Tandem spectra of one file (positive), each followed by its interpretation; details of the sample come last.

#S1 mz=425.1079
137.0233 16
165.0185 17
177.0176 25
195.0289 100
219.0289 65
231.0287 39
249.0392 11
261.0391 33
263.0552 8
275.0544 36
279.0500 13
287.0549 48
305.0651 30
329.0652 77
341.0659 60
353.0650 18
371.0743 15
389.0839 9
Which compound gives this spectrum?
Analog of 2-(3,4-dihydroxyphenyl)-5,7-dihydroxy-6-[3,4,5-trihydroxy-6-(hydroxymethyl)oxan-2-yl]-2,3-dihydrochromen-4-one (O=C1CC(c2ccc(O)c(O)c2)Oc2cc(O)c(C3OC(CO)C(O)C(O)C3O)c(O)c21); mass difference -26.0157, -C2H2. (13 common, 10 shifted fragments) Ion C19H21O11+, neutral C19H20O11. Reads as C2H2 fewer. The link is tentative. RT = 2.4 min.
Fragment ions: 137.0233 C7H5O3+; 165.0185 C8H5O4+; 177.0176 C9H5O4+; 195.0289 C9H7O5+; 219.0289 C11H7O5+; 231.0287 C12H7O5+; 249.0392 C12H9O6+; 261.0391 C13H9O6+; 263.0552 C13H11O6+; 279.0500 C13H11O7+; 287.0549 C15H11O6+; 305.0651 C15H13O7+; 329.0652 C17H13O7+ (C2H8O4 lost); 341.0659 C18H13O7+ (CH8O4 lost); 353.0650 C19H13O7+ (H8O4 lost)

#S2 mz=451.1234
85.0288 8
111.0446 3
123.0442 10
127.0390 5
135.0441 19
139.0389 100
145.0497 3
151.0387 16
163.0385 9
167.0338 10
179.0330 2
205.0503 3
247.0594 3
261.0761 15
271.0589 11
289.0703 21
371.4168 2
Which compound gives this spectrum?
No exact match. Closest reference: Catechin 3-O-glucose, OCC1OC(OC2Cc3c(O)cc(O)cc3OC2c2ccc(O)c(O)c2)C(O)C(O)C1O ([M+H]+ 453.1391), shifted by -2.0157 (-H2). (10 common, 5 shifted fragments) Likely C21H22O11, observed as [M+H]+. Treat the relationship as a lead only. RT = 2.4 min.
Fragment ions: 85.0288 C4H5O2+; 111.0446 C6H7O2+; 123.0442 C7H7O2+; 127.0390 C6H7O3+; 135.0441 C8H7O2+; 139.0389 C7H7O3+; 145.0497 C6H9O4+; 151.0387 C8H7O3+; 163.0385 C9H7O3+; 167.0338 C8H7O4+; 205.0503 C11H9O4+; 289.0703 C15H13O6+

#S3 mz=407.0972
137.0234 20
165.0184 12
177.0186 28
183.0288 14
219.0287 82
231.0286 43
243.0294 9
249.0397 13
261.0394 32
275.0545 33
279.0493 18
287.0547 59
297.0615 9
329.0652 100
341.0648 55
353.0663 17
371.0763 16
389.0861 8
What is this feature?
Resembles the [M+H-H2O]+ spectrum of 1,5-anhydro-1-[2,4,6-trihydroxy-3-(4-hydroxybenzoyl)phenyl]-d-glucitol (O=C(c1ccc(O)cc1)c1c(O)cc(O)c(C2OC(CO)C(O)C(O)C2O)c1O, m/z 391.1024); the precursor differs by +O. 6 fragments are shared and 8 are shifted. Ion formula C19H19O10+. Reads as an extra oxygen (hydroxylated or oxidized form). The link is tentative. RT = 2.4 min.
Fragment ions: 137.0234 C7H5O3+; 165.0184 C8H5O4+; 177.0186 C9H5O4+; 219.0287 C11H7O5+; 231.0286 C12H7O5+; 243.0294 C13H7O5+; 261.0394 C13H9O6+; 275.0545 C14H11O6+; 287.0547 C15H11O6+; 329.0652 C17H13O7+ (C2H6O3 lost); 353.0663 C19H13O7+ (3 H2O lost); 371.0763 C19H15O8+ (2 H2O lost); 389.0861 C19H17O9+ (H2O lost)

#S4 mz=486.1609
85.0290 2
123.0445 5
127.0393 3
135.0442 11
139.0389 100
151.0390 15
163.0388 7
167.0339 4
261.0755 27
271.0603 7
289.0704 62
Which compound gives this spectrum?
Ion C21H28NO12+, likely [M+NH4]+ of C21H24O12; structure open. Confidence 0.99. RT = 2.4 min.
Candidates for C21H24O12 [M+NH4]+, with the chance of each: OCC1OC(OC2(O)Cc3c(O)cc(O)cc3OC2c2ccc(O)c(O)c2)C(O)C(O)C1O, p=43%; OCC1OC(OC2(c3ccc(O)c(O)c3)Oc3cc(O)cc(O)c3CC2O)C(O)C(O)C1O, p=12%; Catechin-4-ol 3-O-glycopyranoside, OCC1OC(OC2C(O)c3c(O)cc(O)cc3OC2c2ccc(O)c(O)c2)C(O)C(O)C1O, p=3%; not listed, p=42%
Fragment ions: 123.0445 C7H7O2+; 135.0442 C8H7O2+; 139.0389 C7H7O3+; 151.0390 C8H7O3+; 163.0388 C9H7O3+; 167.0339 C8H7O4+; 261.0755 C14H13O5+; 289.0704 C15H13O6+

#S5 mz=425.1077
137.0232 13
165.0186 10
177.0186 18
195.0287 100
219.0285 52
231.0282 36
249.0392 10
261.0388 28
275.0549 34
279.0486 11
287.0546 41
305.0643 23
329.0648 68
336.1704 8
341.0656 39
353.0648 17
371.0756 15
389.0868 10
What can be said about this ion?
Ion C19H21O11+, likely [M+H]+ of C19H20O11; structure open. Likely class: Organooxygen compounds. Confidence 1.00. RT = 2.4 min.
Candidates for C19H20O11 [M+H]+, with the chance of each: Maclurin 3-C-I(2)-glucoside, O=C(c1ccc(O)c(O)c1)c1c(O)cc(O)c(C2OC(CO)C(O)C(O)C2O)c1O, p=25%; O=C1c2c(cc(O)c(C3OC(CO)C(O)C(O)C3O)c2O)OC2C=C(O)C(O)=CC12, p=5%; O=C(c1cc(O)cc(O)c1)c1c(O)cc(O)c(C2OC(CO)C(O)C(O)C2O)c1O (in silico), p=3%; not listed, p=67%
Fragment ions: 137.0232 C7H5O3+; 165.0186 C8H5O4+; 177.0186 C9H5O4+; 195.0287 C9H7O5+; 219.0285 C11H7O5+; 231.0282 C12H7O5+; 249.0392 C12H9O6+; 275.0549 C14H11O6+; 287.0546 C15H11O6+; 341.0656 C18H13O7+ (CH8O4 lost); 371.0756 C19H15O8+ (3 H2O lost); 389.0868 C19H17O9+ (2 H2O lost)

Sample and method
Organism or sample type: Cola nitida
Acquired on: Orbitrap Fusion
Sample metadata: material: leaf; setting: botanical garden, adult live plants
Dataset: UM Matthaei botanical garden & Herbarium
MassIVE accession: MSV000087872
